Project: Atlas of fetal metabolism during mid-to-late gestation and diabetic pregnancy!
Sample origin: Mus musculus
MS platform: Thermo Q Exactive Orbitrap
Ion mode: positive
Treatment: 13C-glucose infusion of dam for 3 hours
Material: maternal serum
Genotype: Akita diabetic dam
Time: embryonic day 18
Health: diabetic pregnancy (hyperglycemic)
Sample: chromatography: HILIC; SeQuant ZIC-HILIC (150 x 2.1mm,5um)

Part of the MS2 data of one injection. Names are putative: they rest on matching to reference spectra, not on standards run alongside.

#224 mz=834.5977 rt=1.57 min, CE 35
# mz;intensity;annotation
184.073;1.00;C5H15NO4P+
86.097;0.10;C5H12N+
125.000;0.05;C2H6O4P+
What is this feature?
PC 40:6, C48H84NO8P, [M+H]+; phosphatidylcholine by its class-specific fragments. Sum composition; the individual chains are not resolved.

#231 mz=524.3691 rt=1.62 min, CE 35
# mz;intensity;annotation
184.073;1.00;C5H15NO4P+
104.107;0.44;C5H14NO+
86.097;0.12;C5H12N+
125.000;0.05;C2H6O4P+
Which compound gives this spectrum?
lysophosphatidylcholine; LPC 18:0; C26H54NO7P; [M+H]+.

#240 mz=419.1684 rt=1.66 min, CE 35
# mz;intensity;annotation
119.049;1.00;C8H7O+
Identity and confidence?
Composition C22H27O8+; not identified further.
Chance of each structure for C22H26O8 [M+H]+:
14% Cc1ccc(C(=O)OCC(O)C(O)C(O)C(O)COC(=O)c2ccc(C)cc2)cc1 (in silico)
86% something else

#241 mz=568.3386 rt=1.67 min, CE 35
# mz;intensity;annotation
184.073;1.00;C5H15NO4P+
104.107;0.39;C5H14NO+
86.097;0.15;C5H12N+
125.000;0.07;C2H6O4P+
Annotation?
Lipid: LPC 22:6 (C30H50NO7P, [M+H]+). Double-bond position and branching are not determined.

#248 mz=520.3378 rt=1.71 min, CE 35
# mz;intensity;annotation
184.073;1.00;C5H15NO4P+
104.107;0.39;C5H14NO+
86.097;0.13;C5H12N+
125.000;0.06;C2H6O4P+
What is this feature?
LPC 18:2, C26H50NO7P, [M+H]+; lysophosphatidylcholine by its class-specific fragments.

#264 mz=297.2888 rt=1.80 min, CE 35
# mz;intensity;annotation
256.263;1.00;C16H34NO+ (C2H3N lost)
95.086;0.77;C7H11+
81.070;0.61;C6H9+
109.101;0.56;C8H13+ (C10H24N2O lost)
83.086;0.42;C6H11+
69.070;0.40;C5H9+
97.101;0.35;C7H13+
123.117;0.32;C9H15+ (C9H22N2O lost)
133.101;0.31;C10H13+ (C8H24N2O lost)
67.055;0.25;C5H7+
245.226;0.24;
147.116;0.23;C11H15+ (C7H22N2O lost)
161.132;0.21;C12H17+ (C6H20N2O lost)
107.086;0.20;C8H11+ (C10H26N2O lost)
121.101;0.19;C9H13+ (C9H24N2O lost)
93.070;0.18;C7H9+
135.117;0.16;C10H15+ (C8H22N2O lost)
119.086;0.15;C9H11+ (C9H26N2O lost)
100.076;0.15;C5H10NO+ (C13H27N lost)
137.132;0.13;C10H17+ (C8H20N2O lost)
263.236;0.13;
175.147;0.13;
149.132;0.12;C11H17+ (C7H20N2O lost)
163.148;0.12;C12H19+ (C6H18N2O lost)
105.070;0.12;C8H9+ (C10H28N2O lost)
111.081;0.11;C7H11O+ (C11H26N2 lost)
137.096;0.11;C9H13O+ (C9H24N2 lost)
125.096;0.11;C8H13O+ (C10H24N2 lost)
What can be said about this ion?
Composition C18H37N2O+; not identified further. Another ion of the same compound would help confirm this.

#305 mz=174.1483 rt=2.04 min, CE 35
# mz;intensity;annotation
174.148;1.00;precursor
86.097;0.35;C5H12N+ (C4H8O2 lost)
156.138;0.18;C9H18NO+ (H2O lost)
98.097;0.16;C6H12N+ (C3H8O2 lost)
132.102;0.11;C6H14NO2+ (C3H6 lost)
128.107;0.08;C7H14NO+ (C2H6O lost)
116.107;0.07;C6H14NO+ (C3H6O lost)
59.050;0.02;C3H7O+ (C6H13NO lost)
114.091;0.02;C6H12NO+ (C3H8O lost)
74.060;0.01;C3H8NO+ (C6H12O lost)
Best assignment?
C9H20NO2+; most likely C9H19NO2 as [M+H]+. No structure assigned.
Chance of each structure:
9% Triisopropanolamine, CC(O)CN(CC(C)O)CC(C)O as [M+H-H2O]+
5% CC(=O)CC(C)NC(C)(C)CO as [M+H]+ (in silico)
86% something else

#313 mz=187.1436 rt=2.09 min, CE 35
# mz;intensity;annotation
170.117;1.00;C9H16NO2+ (NH3 lost)
125.096;0.29;C8H13O+ (CH6N2O lost)
142.122;0.23;C8H16NO+ (CH3NO lost)
135.080;0.22;
153.091;0.20;
107.086;0.20;C8H11+ (CH8N2O2 lost)
97.101;0.16;C7H13+ (C2H6N2O2 lost)
124.112;0.09;C8H14N+ (CH5NO2 lost)
152.106;0.09;C9H14NO+ (H2O + NH3 lost)
83.086;0.08;C6H11+ (C3H8N2O2 lost)
What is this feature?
Composition C9H19N2O2+; not identified further.
Chance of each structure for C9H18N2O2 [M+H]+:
37% nonanediamide, NC(=O)CCCCCCCC(N)=O
63% something else

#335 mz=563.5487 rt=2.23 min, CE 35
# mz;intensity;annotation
97.101;1.00;C7H13+
83.086;0.89;C6H11+
247.241;0.65;C18H31+
69.070;0.58;C5H9+
95.086;0.57;C7H11+
282.278;0.55;C18H36NO+
111.117;0.54;C8H15+
135.117;0.53;C10H15+
121.101;0.50;C9H13+
149.132;0.49;C11H17+
114.091;0.45;C6H12NO+
81.070;0.43;C6H9+
109.101;0.40;C8H13+
265.252;0.36;C18H33O+
100.076;0.36;C5H10NO+
111.080;0.31;C7H11O+
71.086;0.28;C5H11+
125.096;0.27;C8H13O+
107.086;0.27;C8H11+
97.065;0.26;C6H9O+
163.147;0.25;C12H19+
128.107;0.23;C7H14NO+
123.117;0.20;C9H15+
85.101;0.20;C6H13+
86.060;0.18;C4H8NO+
57.070;0.17;C4H9+
177.163;0.17;C13H21+
191.179;0.16;C14H23+
Best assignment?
Composition C36H71N2O2+; not identified further. Class: Fatty Acyls.

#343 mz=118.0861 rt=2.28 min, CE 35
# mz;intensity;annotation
74.060;1.00;C3H8NO+ (C2H4O lost)
102.083;0.57;
76.076;0.24;C3H10NO+ (C2H2O lost)
56.050;0.19;C3H6N+ (C2H6O2 lost)
74.057;0.17;
Annotation?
Composition C5H12NO2+; not identified further.

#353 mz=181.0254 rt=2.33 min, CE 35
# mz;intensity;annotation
181.026;1.00;precursor
83.050;0.11;C5H7O+ (H3PO4 lost)
98.984;0.05;H4O4P+ (C5H6O lost)
151.015;0.04;C4H8O4P+ (CH2O lost)
71.050;0.03;C4H7O+ (CH3O4P lost)
106.037;0.02;
135.055;0.02;
123.080;0.01;
97.005;0.01;CH6O3P+ (C4H4O2 lost)
105.033;0.01;
55.055;0.01;C4H7+ (CH3O5P lost)
110.984;0.01;CH4O4P+ (C4H6O lost)
124.039;0.01;
65.039;0.01;C5H5+ (H5O5P lost)
101.060;0.01;C5H9O2+ (HPO3 lost)
Identity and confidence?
Composition C5H10O5P+; not identified further.
Chance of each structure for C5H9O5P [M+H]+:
31% O=P12OCC(CO)(CO1)CO2
6% O=P1(O)OCC2(COC2)CO1 (in silico)
63% something else

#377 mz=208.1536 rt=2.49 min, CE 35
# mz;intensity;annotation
208.154;1.00;precursor
146.117;0.49;C7H16NO2+ (C2H6O2 lost)
150.112;0.13;C6H16NO3+ (C3H6O lost)
70.066;0.11;C4H8N+ (C5H14O4 lost)
120.081;0.10;C8H10N+ (CH12O4 lost)
132.102;0.09;C6H14NO2+ (C3H8O2 lost)
88.076;0.07;C4H10NO+ (C5H12O3 lost)
74.060;0.04;C3H8NO+ (C6H14O3 lost)
59.050;0.04;C3H7O+ (C6H15NO3 lost)
96.081;0.04;C6H10N+ (C3H12O4 lost)
114.091;0.02;C6H12NO+ (C3H10O3 lost)
Best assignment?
Composition C9H22NO4+; not identified further.

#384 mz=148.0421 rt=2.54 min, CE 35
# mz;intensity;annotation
86.060;1.00;C4H8NO+ (CH2OS lost)
90.037;0.07;C3H8NS+ (C2H2O2 lost)
What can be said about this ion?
Composition C5H10NO2S+; not identified further.

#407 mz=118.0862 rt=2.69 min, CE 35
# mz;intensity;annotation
118.086;1.00;precursor
100.076;0.22;C5H10NO+ (H2O lost)
76.076;0.14;C3H10NO+ (C2H2O lost)
58.066;0.09;C3H8N+ (C2H4O2 lost)
59.074;0.04;
72.045;0.03;C3H6NO+ (C2H6O lost)
72.081;0.02;C4H10N+ (CH2O2 lost)
101.060;0.01;C5H9O2+ (NH3 lost)
Annotation?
Composition C5H12NO2+; not identified further.

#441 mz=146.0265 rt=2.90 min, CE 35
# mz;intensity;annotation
100.022;1.00;C4H6NS+ (CH2O2 lost)
146.027;0.73;precursor
105.001;0.31;C3H5O2S+ (C2H3N lost)
86.990;0.15;C3H3OS+ (C2H5NO lost)
58.996;0.07;C2H3S+ (C3H5NO2 lost)
Annotation?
Composition C5H8NO2S+; not identified further.

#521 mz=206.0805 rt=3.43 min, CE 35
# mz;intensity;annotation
188.070;1.00;C11H10NO2+ (H2O lost)
160.075;0.94;C10H10NO+ (CH2O2 lost)
118.065;0.82;C8H8N+ (C3H4O3 lost)
146.060;0.74;C9H8NO+ (C2H4O2 lost)
130.065;0.65;C9H8N+ indolylmethyl (quinolinium)
170.060;0.42;C11H8NO+ (2 H2O lost)
206.081;0.34;precursor
144.080;0.20;C10H10N+ (CH2O3 lost)
132.080;0.19;C9H10N+ (C2H2O3 lost)
131.073;0.05;
Which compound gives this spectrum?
[M+H]+ of Indolelactic acid (C11H11NO3); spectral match. c12ccccc1[nH]cc2CC(O)C(=O)O Isomers are not excluded.

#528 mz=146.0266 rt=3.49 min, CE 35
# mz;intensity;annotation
100.022;1.00;C4H6NS+ (CH2O2 lost)
146.027;0.73;precursor
105.001;0.30;C3H5O2S+ (C2H3N lost)
86.060;0.18;C4H8NO+ (COS lost)
86.990;0.12;C3H3OS+ (C2H5NO lost)
100.112;0.10;
58.996;0.07;C2H3S+ (C3H5NO2 lost)
What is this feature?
Composition C5H8NO2S+; not identified further.

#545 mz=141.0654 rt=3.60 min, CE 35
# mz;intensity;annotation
95.061;1.00;C5H7N2+ (CH2O2 lost)
141.065;0.36;precursor
What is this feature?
C6H9N2O2+; most likely C6H8N2O2 as [M+H]+. No structure assigned.
Chance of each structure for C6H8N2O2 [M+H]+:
26% Methylimidazoleacetic acid, Cn1cnc(CC(=O)O)c1
74% something else

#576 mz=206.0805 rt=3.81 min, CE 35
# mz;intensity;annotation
188.070;1.00;C11H10NO2+ (H2O lost)
160.075;0.87;C10H10NO+ (CH2O2 lost)
118.065;0.84;C8H8N+ (C3H4O3 lost)
146.060;0.80;C9H8NO+ (C2H4O2 lost)
130.065;0.65;C9H8N+ indolylmethyl (quinolinium)
170.060;0.45;C11H8NO+ (2 H2O lost)
206.081;0.36;precursor
132.080;0.18;C9H10N+ (C2H2O3 lost)
144.081;0.17;C10H10N+ (CH2O3 lost)
116.053;0.08;
131.073;0.04;
What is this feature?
Level 2: Indolelactic acid | C11H11NO3 | [M+H]+ | O=C(O)C(O)Cc1c[nH]c2ccccc12 Isomers are not excluded.

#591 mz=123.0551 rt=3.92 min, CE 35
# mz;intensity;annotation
123.055;1.00;precursor
80.050;0.08;C5H6N+ (HNCO lost)
96.045;0.03;C5H6NO+ (HCN lost)
106.091;0.01;
63.894;0.01;
61.018;0.01;
Identity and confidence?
Composition C6H7N2O+; not identified further.
Chance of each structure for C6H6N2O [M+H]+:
21% Nicotinamide, NC(=O)c1cccnc1
10% Isonicotinamide, NC(=O)c1ccncc1
69% something else

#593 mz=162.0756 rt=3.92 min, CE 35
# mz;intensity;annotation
120.065;1.00;C4H10NO3+ (C2H2O lost)
74.061;0.57;C3H8NO+ (C3H4O3 lost)
102.055;0.51;C4H8NO2+ (C2H4O2 lost)
116.071;0.12;C5H10NO2+ (CH2O2 lost)
144.065;0.11;C6H10NO3+ (H2O lost)
98.060;0.08;C5H8NO+ (CH2O2 + H2O lost)
56.050;0.07;C3H6N+ (C3H6O4 lost)
What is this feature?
C6H12NO4+; most likely C6H11NO4 as [M+H]+. No structure assigned.
Chance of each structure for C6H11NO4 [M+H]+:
35% N-acetyl-threonine, CC(=O)NC(C(=O)O)C(C)O
65% something else

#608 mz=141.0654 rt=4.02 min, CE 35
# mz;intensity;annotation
95.061;1.00;C5H7N2+ (CH2O2 lost)
141.065;0.37;precursor
Identity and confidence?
C6H9N2O2+; most likely C6H8N2O2 as [M+H]+. No structure assigned.
Chance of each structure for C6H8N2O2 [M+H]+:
26% Methylimidazoleacetic acid, Cn1cnc(CC(=O)O)c1
74% something else
